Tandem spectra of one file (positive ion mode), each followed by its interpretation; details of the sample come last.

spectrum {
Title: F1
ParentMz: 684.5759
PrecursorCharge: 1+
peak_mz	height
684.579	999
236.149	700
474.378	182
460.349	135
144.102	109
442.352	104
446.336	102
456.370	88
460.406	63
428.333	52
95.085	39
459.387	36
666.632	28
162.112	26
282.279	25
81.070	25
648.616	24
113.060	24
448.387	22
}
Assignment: Fragments are those of a DGTS or DGTA betaine lipid. Mass fits DGTS 30:0, C40H77NO7, as [M+H]+. RT = 10.2 min.
Peak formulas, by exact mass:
  95.085 C7H11+
  144.102 C7H14NO2+
  236.149 C10H22NO5+
  442.352 C25H48NO5+
  456.370 C26H50NO5+
  474.378 C26H52NO6+
  684.579 C40H78NO7+ precursor

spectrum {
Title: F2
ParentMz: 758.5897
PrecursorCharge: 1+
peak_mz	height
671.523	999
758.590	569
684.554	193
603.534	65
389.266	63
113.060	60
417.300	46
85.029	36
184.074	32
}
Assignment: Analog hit: DGTS 36:6 | [M+H]+ | delta +2.0157 | +H2. So [M+H]+ of C46H79NO7. The link is tentative. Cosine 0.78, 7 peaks. RT = 10.2 min.
Peak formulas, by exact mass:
  113.060 C6H9O2+
  389.266 C24H37O4+
  671.523 C42H71O6+ (loss of C4H9NO)
  684.554 C43H74NO5+ (loss of C3H6O2)
  758.590 C46H80NO7+ precursor

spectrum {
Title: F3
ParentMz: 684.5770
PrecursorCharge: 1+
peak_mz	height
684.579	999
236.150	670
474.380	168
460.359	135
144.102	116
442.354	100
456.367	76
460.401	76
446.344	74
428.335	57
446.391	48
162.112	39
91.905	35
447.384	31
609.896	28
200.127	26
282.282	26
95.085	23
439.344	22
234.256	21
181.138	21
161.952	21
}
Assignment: Lipid: DGTS 30:0 (C40H77NO7, [M+H]+). Only the total of carbons and double bonds is known. RT = 10.3 min.
Peak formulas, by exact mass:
  144.102 C7H14NO2+
  162.112 C7H16NO3+
  236.150 C10H22NO5+
  428.335 C24H46NO5+
  442.354 C25H48NO5+
  456.367 C26H50NO5+
  460.401 C26H54NO5+
  474.380 C26H52NO6+
  684.579 C40H78NO7+ precursor

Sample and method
Mass spectrometer: Q Exactive
Study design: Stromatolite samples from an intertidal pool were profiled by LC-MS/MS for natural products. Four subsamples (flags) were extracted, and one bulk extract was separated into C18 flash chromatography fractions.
Run type: blank
Title: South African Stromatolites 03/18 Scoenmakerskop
